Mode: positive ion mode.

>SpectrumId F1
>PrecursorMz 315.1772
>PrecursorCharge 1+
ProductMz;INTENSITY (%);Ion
60.056;12;
70.065;93;C4H8N+
72.081;12;C4H10N+
84.081;27;C5H10N+
112.087;25;C5H10N3+
115.087;26;C5H11N2O+
116.070;57;C5H10NO2+
157.109;12;C6H13N4O+
158.093;14;C6H12N3O2+
174.991;27;
175.119;44;C6H15N4O2+
183.088;18;C7H11N4O2+
193.002;25;
200.114;19;C7H14N5O2+
213.124;13;C10H17N2O3+
218.125;31;C7H16N5O3+ loss of C5H7NO
226.070;16;C8H10N4O4+•
239.102;27;
255.145;19;C11H19N4O3+ loss of CH4N2O
272.171;100;C11H22N5O3+ loss of HNCO
298.151;37;C12H20N5O4+ loss of NH3
315.178;87;precursor
//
Ion C12H23N6O4+, likely [M+H]+ of C12H22N6O4; structure open. Class: Polypeptides. Confidence 0.98. RT = 0.4 min

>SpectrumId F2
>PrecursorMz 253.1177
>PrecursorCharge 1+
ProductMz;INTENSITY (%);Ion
84.081;29;C5H10N+
87.044;19;C4H7O2+
101.060;13;C5H9O2+
110.071;10;
118.065;16;C8H8N+
120.081;43;C8H10N+
123.044;9;C7H7O2+
123.091;14;C7H11N2+
130.086;9;C6H12NO2+
136.062;11;
136.076;75;C8H10NO+
153.102;17;C8H13N2O+
161.071;19;C9H9N2O+ loss of C3H8O3
165.054;57;C9H9O3+ loss of C3H8N2O
167.081;9;C8H11N2O2+ loss of C4H6O2
172.039;14;C10H6NO2+ loss of C2H11NO2
182.081;100;C9H12NO3+ loss of C3H5NO
195.112;9;C10H15N2O2+ loss of C2H2O2
207.076;18;C10H11N2O3+ loss of C2H6O
208.060;16;C10H10NO4+ loss of C2H7N
209.128;34;C11H17N2O2+ loss of CO2
253.118;46;precursor
//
Ion C12H17N2O4+, likely [M+H]+ of C12H16N2O4; structure open. Confidence 0.89. RT = 0.4 min.
Candidates for C12H16N2O4 [M+H]+, with the chance of each: CC(N)C(=O)NC(Cc1ccc(O)cc1)C(=O)O 30%; H-Beta-Ala-Tyr-OH, NCCC(=O)NC(Cc1ccc(O)cc1)C(=O)O 9%; CNCC(=O)NC(Cc1ccc(O)cc1)C(=O)O 6%; none of these 55%

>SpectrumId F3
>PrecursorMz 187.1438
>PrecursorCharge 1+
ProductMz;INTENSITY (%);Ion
60.045;10;C2H6NO+
70.065;43;C4H8N+
72.081;50;C4H10N+
74.060;13;C3H8NO+
84.045;18;C4H6NO+
84.081;48;C5H10N+
86.096;99;C5H12N+
88.022;22;
100.076;32;C5H10NO+ loss of C4H9NO
105.003;17;
114.091;13;C6H12NO+ loss of C3H7NO
126.091;15;C7H12NO+ loss of C2H7NO
128.071;20;C6H10NO2+ loss of C3H9N
129.102;22;C6H13N2O+ loss of C3H6O
130.086;33;C6H12NO2+ loss of C3H7N
138.055;13;
142.086;10;C7H12NO2+ loss of C2H7N
142.123;100;C8H16NO+ loss of CH3NO
147.113;31;C6H15N2O2+ loss of C3H4
154.097;13;
170.117;10;C9H16NO2+ loss of NH3
171.149;17;
//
Ion formula C9H19N2O2+; adduct and structure open. Confidence 0.90. RT = 0.4 min

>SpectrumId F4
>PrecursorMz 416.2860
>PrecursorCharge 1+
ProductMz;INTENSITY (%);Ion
65.905;5;
70.065;48;C4H8N+
72.081;82;C4H10N+
84.081;52;C5H10N+
86.096;100;C5H12N+
108.881;7;
110.071;8;C5H8N3+
129.102;91;C6H13N2O+
130.086;32;C6H12NO2+
143.118;23;C7H15N2O+
147.113;76;C6H15N2O2+
157.097;10;C7H13N2O2+
161.159;7;
171.112;9;C8H15N2O2+
175.119;8;C6H15N4O2+
215.139;10;C10H19N2O3+
228.038;6;
246.180;10;C11H24N3O3+
416.288;91;precursor
//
Ion C19H38N5O5+, likely [M+H]+ of C19H37N5O5; structure open. Class: Polypeptides. Confidence 0.98. RT = 0.5 min

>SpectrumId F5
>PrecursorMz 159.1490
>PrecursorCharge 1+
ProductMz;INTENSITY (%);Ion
55.935;8;
57.034;4;C3H5O+
57.070;3;
72.081;3;
72.937;12;
85.065;5;C5H9O+ loss of C3H10N2
90.948;7;
100.076;8;C5H10NO+ loss of C3H9N
101.060;4;
113.964;18;
114.091;4;
117.960;3;
125.961;3;
128.951;7;
131.974;6;
132.081;3;
135.945;4;
142.123;100;C8H16NO+ loss of NH3
143.126;5;
146.961;4;
153.956;3;
159.149;3;precursor
//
Ion C8H19N2O+, likely [M+H]+ of C8H18N2O; structure open. Confidence 0.95. RT = 0.5 min.
Candidates for C8H18N2O [M+H]+, with the chance of each: N-(3-aminopropyl)pentanamide, CCCCC(=O)NCCCN (in silico) 5%; putrescine-C4:0, CCCC(=O)NCCCCN 5%; 5-amino-N-propylpentanamide, CCCNC(=O)CCCCN 3%; none of these 87%

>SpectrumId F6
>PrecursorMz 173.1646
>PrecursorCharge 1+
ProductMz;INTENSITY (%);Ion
57.070;6;C4H9+
72.081;50;C4H10N+
85.065;9;C5H9O+ loss of C4H12N2
86.096;2;
102.091;2;
114.091;12;C6H12NO+ loss of C3H9N
131.118;2;
156.138;100;C9H18NO+ loss of NH3
157.142;4;
173.165;22;precursor
//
Ion C9H21N2O+, likely [M+H]+ of C9H20N2O; structure open. Class: Carboximidic acids and derivatives. Confidence 0.99. RT = 0.6 min

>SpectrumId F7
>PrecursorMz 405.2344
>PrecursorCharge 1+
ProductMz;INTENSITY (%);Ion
72.081;100;C4H10N+
83.072;4;
86.096;15;C5H12N+
159.113;20;C7H15N2O2+
169.098;5;C8H13N2O2+
187.107;16;C8H15N2O3+
219.134;10;C9H19N2O4+
245.979;4;
268.165;9;C13H22N3O3+
//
Ion C17H33N4O7+, likely [M+H]+ of C17H32N4O7; structure open. Class: Polypeptides. Confidence 0.99. RT = 0.7 min.
Candidates for C17H32N4O7 [M+H]+, with the chance of each: CC(C)C(N)C(=O)NC(CO)C(=O)NC(C(=O)NC(C(=O)O)C(C)O)C(C)C (in silico) 14%; none of these 86%

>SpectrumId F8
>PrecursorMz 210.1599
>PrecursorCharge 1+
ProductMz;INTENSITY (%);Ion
109.076;100;C6H9N2+
126.102;34;C6H12N3+ loss of C5H8O
140.121;5;
163.959;5;
164.107;5;C10H14NO+ loss of CH6N2
191.118;5;
192.102;10;
192.150;6;C11H18N3+ loss of H2O
210.160;38;precursor
//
Ion C11H20N3O+, likely [M+H]+ of C11H19N3O; structure open. Class: Fatty Acyls. Confidence 0.99. RT = 0.8 min

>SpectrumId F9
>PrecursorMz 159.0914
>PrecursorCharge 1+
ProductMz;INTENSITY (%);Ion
55.935;10;
57.034;4;
72.937;13;
90.948;8;
107.950;3;
113.964;21;
117.057;4;
117.959;3;
118.065;3;C8H8N+ loss of C2H3N
125.961;3;
128.950;8;
130.065;14;C9H8N+ loss of CH3N
131.974;8;
132.081;66;C9H10N+ loss of HCN
133.084;3;
135.945;4;
141.958;3;
142.065;11;C10H8N+ loss of NH3
146.961;6;
148.977;3;
153.956;3;
159.092;100;precursor
//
Ion formula C10H11N2+; adduct and structure open. Confidence 0.96. RT = 0.8 min

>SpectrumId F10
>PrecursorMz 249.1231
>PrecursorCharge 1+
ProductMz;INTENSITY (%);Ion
74.024;2;
84.960;9;
130.065;8;C9H8N+
144.081;38;C10H10N+
154.065;6;C11H8N+ loss of C2H9NO3
158.097;72;C11H12N+ loss of C2H5NO3
159.100;5;
168.081;29;C12H10N+ loss of CH7NO3
170.096;5;C12H12N+ loss of CH5NO3
172.076;52;C11H10NO+ loss of C2H7NO2
174.091;5;C11H12NO+ loss of C2H5NO2
186.091;5;C12H12NO+ loss of CH5NO2
188.071;16;C11H10NO2+ loss of C2H7NO
192.910;9;
196.075;10;C13H10NO+ loss of 2 H2O + NH3
214.086;53;C13H12NO2+ loss of H2O + NH3
215.090;4;
231.113;23;C13H15N2O2+ loss of H2O
232.074;4;
232.097;100;C13H14NO3+ loss of NH3
233.100;5;
249.122;7;precursor
//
Ion C13H17N2O3+, likely [M+H]+ of C13H16N2O3; structure open. Confidence 0.80. RT = 1.1 min.
Candidates for C13H16N2O3 [M+H]+, with the chance of each: 2-amino-3-[2-(2-hydroxyethyl)-1H-indol-3-yl]propanoic acid, NC(Cc1c(CCO)[nH]c2ccccc12)C(=O)O 19%; NC(CC12OCCC1Nc1ccccc12)C(=O)O 3%; NC(CC12CCOC1Nc1ccccc12)C(=O)O 3%; none of these 75%

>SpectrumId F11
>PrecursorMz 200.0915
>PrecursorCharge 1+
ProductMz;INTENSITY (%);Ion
55.019;5;C3H3O+
55.055;11;C4H7+
55.935;8;
58.937;4;
59.927;4;
72.045;6;C3H6NO+
72.081;41;C4H10N+
72.938;6;
74.097;71;
86.097;22;C5H12N+
100.039;100;C4H6NO2+
100.076;22;C5H10NO+
101.023;5;C4H5O3+ loss of C5H9NO
113.964;5;
128.951;29;
135.946;10;
146.962;29;
153.958;7;
154.086;98;C8H12NO2+ loss of CH2O2
155.975;26;
158.963;7;
177.957;23;
//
Ion formula C9H14NO4+; adduct and structure open. Class: Carboxylic acids and derivatives. Confidence 1.00. RT = 1.1 min.
Candidates, with the chance of each: 2-(3-carboxypropanoylamino)-3-methylbutanoic acid, CC(C)C(NC(=O)CCC(=O)O)C(=O)O as [M+H-H2O]+ 41%; 2-(2,5-dihydroxypyrrol-1-yl)-3-methylbutanoic acid, CC(C)C(C(=O)O)n1c(O)ccc1O as [M+H]+ 3%; none of these 56%

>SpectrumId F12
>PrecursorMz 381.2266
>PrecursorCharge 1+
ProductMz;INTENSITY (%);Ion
81.070;14;C6H9+
95.085;22;C7H11+
105.070;14;C8H9+
119.085;16;C9H11+
131.085;26;C10H11+
143.086;23;C11H11+
145.101;19;C11H13+
155.086;14;C12H11+
157.101;29;C12H13+
183.117;15;C14H15+
209.132;15;C16H17+
255.174;22;C18H23O+
267.174;17;C19H23O+
273.185;21;C18H25O2+
281.190;20;C20H25O+
291.173;18;C21H23O+ loss of H10O5
299.199;20;C20H27O2+ loss of CH6O4
309.184;55;C21H25O2+ loss of H8O4
327.195;100;C21H27O3+ loss of 3 H2O
345.206;46;C21H29O4+ loss of 2 H2O
363.216;54;C21H31O5+ loss of H2O
381.227;90;precursor
//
Ion C21H33O6+, likely [M+H]+ of C21H32O6; structure open. Confidence 0.86. RT = 1.9 min

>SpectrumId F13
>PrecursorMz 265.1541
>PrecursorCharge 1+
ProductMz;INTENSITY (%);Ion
55.055;9;C4H7+
70.065;15;C4H8N+
72.081;100;C4H10N+ valine immonium
86.096;8;C5H12N+
112.076;10;
120.081;11;C8H10N+ phenylalanine immonium
134.096;3;
166.086;16;C9H12NO2+ loss of C5H9NO
265.154;2;precursor
//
Level 2: Valylphenylalanine | C14H20N2O3 | [M+H]+ | CC(C)C(N)C(=O)NC(Cc1ccccc1)C(=O)O Regioisomers cannot be ruled out by MS2. Class: Organic acids and derivatives / Carboxylic acids and derivatives. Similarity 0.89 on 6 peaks. RT = 2.0 min

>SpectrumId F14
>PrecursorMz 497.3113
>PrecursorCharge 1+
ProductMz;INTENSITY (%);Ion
72.081;8;C4H10N+
84.081;12;C5H10N+
98.096;26;C6H12N+
100.076;13;C5H10NO+
107.049;29;C7H7O+
112.112;72;C7H14N+
129.138;45;C7H17N2+
141.884;7;
147.044;33;C9H7O2+
155.118;8;C8H15N2O+
183.995;7;
204.101;34;C12H14NO2+
206.118;12;C12H16NO2+
275.177;7;C16H23N2O2+
277.191;8;C16H25N2O2+
303.168;10;
360.230;8;
362.244;36;C20H32N3O3+
376.019;7;
377.256;31;
386.705;9;
497.313;100;precursor
//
Ion C28H41N4O4+, likely [M+H]+ of C28H40N4O4; structure open. Confidence 0.91. RT = 2.1 min.
Candidates for C28H40N4O4 [M+H]+, with the chance of each: O=C1CC(c2ccc(O)cc2)NCCCNCCCCN(C(=O)CCc2ccc(O)cc2)CCCN1 (in silico) 20%; none of these 80%

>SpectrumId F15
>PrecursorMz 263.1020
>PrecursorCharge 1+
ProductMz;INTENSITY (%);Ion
70.065;8;C4H8N+
84.081;4;
86.097;5;
88.921;3;
116.071;68;C5H10NO2+
120.081;61;C8H10N+
130.065;19;C9H8N+
132.044;4;C8H6NO+
157.076;100;C10H9N2+
158.060;6;C10H8NO+
175.087;47;C10H11N2O+ loss of C3H4O3
184.133;24;
203.081;24;C11H11N2O2+ loss of C2H4O2
221.092;24;C11H13N2O3+ loss of C2H2O
245.090;4;
//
Ion formula C13H15N2O4+; adduct and structure open. Confidence 0.92. RT = 2.2 min.
Candidates for C13H14N2O4 [M+H]+, with the chance of each: CC(=O)N1C(C(=O)O)CC2(O)c3ccccc3NC12 16%; none of these 84%

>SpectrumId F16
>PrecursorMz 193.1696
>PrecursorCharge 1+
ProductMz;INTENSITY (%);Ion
58.066;7;C3H8N+
71.086;15;C5H11+
123.092;100;C7H11N2+ loss of C5H10
124.095;3;
133.101;4;
135.044;22;
193.170;93;precursor
//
Tentative composition C12H21N2+. Confidence 0.88. RT = 2.3 min

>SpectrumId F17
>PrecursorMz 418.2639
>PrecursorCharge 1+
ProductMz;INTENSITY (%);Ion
57.034;6;C3H5O+
67.067;3;
72.081;34;
84.081;3;
86.096;16;
87.044;5;C4H7O2+
89.060;100;C4H9O2+
96.999;3;
101.060;29;C5H9O2+
120.080;4;
131.972;3;
133.086;78;C6H13O3+
145.086;24;C7H13O3+
151.097;6;C6H15O4+
163.096;3;
177.112;5;C8H17O4+
182.093;3;
187.071;4;
195.122;13;C8H19O5+
358.796;3;
376.342;3;
401.238;17;C17H37O10+ loss of NH3
//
Ion formula C17H40NO10+; adduct and structure open. Confidence 0.99. RT = 2.3 min

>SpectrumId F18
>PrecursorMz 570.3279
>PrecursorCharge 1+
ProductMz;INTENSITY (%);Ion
70.004;7;
70.065;11;C4H8N+
84.081;47;C5H10N+
86.096;47;C5H12N+
96.982;7;
120.081;100;C8H10N+
129.102;61;C6H13N2O+
129.879;7;
130.086;42;C6H12NO2+
136.076;99;C8H10NO+
147.113;57;C6H15N2O2+
184.196;8;
196.865;7;
233.164;61;C14H21N2O+
261.159;15;C15H21N2O2+
310.175;55;C15H24N3O4+
570.332;15;precursor
//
Ion C30H44N5O6+, likely [M+H]+ of C30H43N5O6; structure open. Class: Polypeptides. Confidence 0.99. RT = 2.4 min.
Candidates for C30H43N5O6 [M+H]+, with the chance of each: CCC(C)C(NC(=O)C(N)Cc1ccccc1)C(=O)NC(Cc1ccc(O)cc1)C(=O)NC(CCCCN)C(=O)O (in silico) 7%; CC(C)CC(NC(=O)C(N)Cc1ccccc1)C(=O)NC(Cc1ccc(O)cc1)C(=O)NC(CCCCN)C(=O)O (in silico) 5%; none of these 88%

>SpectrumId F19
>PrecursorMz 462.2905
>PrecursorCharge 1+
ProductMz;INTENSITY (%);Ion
57.034;9;C3H5O+
70.022;2;
70.065;4;
72.081;4;
84.044;2;
84.081;2;
86.097;12;
87.044;10;C4H7O2+
89.060;100;C4H9O2+
101.060;28;C5H9O2+
107.070;2;
114.155;2;
115.136;2;
120.081;3;
133.086;75;C6H13O3+
145.086;19;C7H13O3+
163.097;3;
177.112;9;C8H17O4+
189.112;5;C9H17O4+
195.124;3;
211.078;2;
445.265;13;C19H41O11+ loss of NH3
//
Ion C19H44NO11+, likely [M+NH4]+ of C19H40O11; structure open. Class: Glycerolipids. Confidence 0.97. RT = 2.5 min.
Candidates for C19H40O11 [M+NH4]+, with the chance of each: OCCOCCOCCOCCOCC(O)COCCOCCOCCOCCO (in silico) 6%; OCCOCCOCCOCCOCCOCC(O)COCCOCCOCCO (in silico) 5%; none of these 89%

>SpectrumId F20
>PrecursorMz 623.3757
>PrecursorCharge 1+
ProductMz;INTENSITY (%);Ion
70.065;73;C4H8N+
86.097;9;C5H12N+
98.060;15;C5H8NO+
103.852;6;
126.055;33;C6H8NO2+
143.903;7;
183.992;6;
195.114;9;
203.103;59;
239.897;6;
300.155;59;C13H22N3O5+
397.208;100;C18H29N4O6+
487.441;7;
//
Ion C30H51N6O8+, likely [M+H]+ of C30H50N6O8; structure open. Class: Polypeptides. Confidence 0.95. RT = 2.5 min

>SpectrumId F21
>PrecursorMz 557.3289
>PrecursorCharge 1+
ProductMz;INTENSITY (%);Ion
65.001;6;
70.065;76;C4H8N+
72.081;24;C4H10N+
73.998;5;
74.060;27;C3H8NO+
84.044;7;C4H6NO+
86.096;11;C5H12N+
182.129;32;C9H16N3O+
183.113;26;C9H15N2O2+
200.139;24;C9H18N3O2+
211.109;10;
223.127;6;
228.134;32;C10H18N3O3+
229.155;100;C11H21N2O3+
246.930;6;
312.155;10;C14H22N3O5+
329.181;23;C14H25N4O5+
330.202;14;C15H28N3O5+
//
Ion C25H45N6O8+, likely [M+H]+ of C25H44N6O8; structure open. Confidence 0.98. RT = 2.6 min

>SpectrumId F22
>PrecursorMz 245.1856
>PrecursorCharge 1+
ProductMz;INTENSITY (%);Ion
69.070;5;C5H9+
72.081;11;C4H10N+
86.096;100;C5H12N+
132.102;21;C6H14NO2+
//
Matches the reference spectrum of H-Leu-Ile-OH. Formula C12H24N2O3, ion [M+H]+, structure CCC(C)C(NC(=O)C(N)CC(C)C)C(=O)O. Ambiguous: Leucylleucine (CC(C)CC(N)C(=O)NC(CC(C)C)C(=O)O) fits too. (Organic acids and derivatives > Carboxylic acids and derivatives). RT = 2.6 min

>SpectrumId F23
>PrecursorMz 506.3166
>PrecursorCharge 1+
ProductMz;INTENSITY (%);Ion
57.034;3;
70.066;13;
72.081;4;
86.097;11;
87.044;10;C4H7O2+
89.060;100;C4H9O2+
101.060;18;C5H9O2+
133.086;94;C6H13O3+
136.076;3;
145.086;18;C7H13O3+
177.113;14;C8H17O4+
195.124;3;
229.155;4;
239.150;3;
272.147;3;
378.813;3;
489.290;4;C21H45O12+ loss of NH3
//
Ion C21H48NO12+, likely [M+NH4]+ of C21H44O12; structure open. Confidence 0.97. RT = 2.6 min.
Candidates for C21H44O12 [M+NH4]+, with the chance of each: OCCOCCOCCOCCOCCOCC(O)COCCOCCOCCOCCO (in silico) 6%; OCCOCCOCCOCCOCCOCCOCC(O)COCCOCCOCCO (in silico) 6%; none of these 88%

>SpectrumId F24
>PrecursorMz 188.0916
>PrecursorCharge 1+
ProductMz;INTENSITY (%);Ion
58.066;3;
60.045;9;C2H6NO+
69.034;57;C4H5O+
70.065;24;C4H8N+
72.081;8;C4H10N+
82.065;6;C5H8N+
83.049;9;C5H7O+
83.086;5;C6H11+
86.060;5;C4H8NO+
88.021;27;
100.076;17;C5H10NO+ loss of C3H4O3
110.060;35;C6H8NO+ loss of C2H6O3
111.044;39;C6H7O2+ loss of C2H7NO2
128.070;100;C6H10NO2+ loss of C2H4O2
129.054;25;C6H9O3+ loss of C2H5NO
145.101;5;
146.060;19;
146.081;7;C6H12NO3+ loss of C2H2O
170.081;24;C8H12NO3+ loss of H2O
188.092;45;precursor
//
Ion formula C8H14NO4+; adduct and structure open. Confidence 1.00. RT = 2.7 min

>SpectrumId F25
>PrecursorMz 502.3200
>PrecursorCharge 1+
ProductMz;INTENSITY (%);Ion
70.065;9;C4H8N+
72.081;82;C4H10N+
86.096;100;C5H12N+
104.053;4;
129.102;5;C6H13N2O+
143.118;52;C7H15N2O+
165.992;5;
171.113;54;C8H15N2O2+
185.165;21;C10H21N2O+
200.139;9;C9H18N3O2+
213.161;9;C11H21N2O2+
215.140;18;
225.160;22;C12H21N2O2+
228.135;6;C10H18N3O3+
233.149;23;C10H21N2O4+
270.181;62;C13H24N3O3+
339.048;5;
396.104;5;
//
Ion C23H44N5O7+, likely [M+H]+ of C23H43N5O7; structure open. Class: Carboxylic acids and derivatives. Confidence 0.97. RT = 2.7 min

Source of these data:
Species: Rattus norvegicus
Acquired on: Q Exactive
Preparation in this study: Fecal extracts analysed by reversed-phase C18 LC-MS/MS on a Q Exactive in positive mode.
Setting: chronic disruption of rhythms
Material: feces
Treatment: control diet
Data set: ONR Primary - Rat - fecal
Tags: ONR, Stool, metabolomics, sleep, GNPS
MassIVE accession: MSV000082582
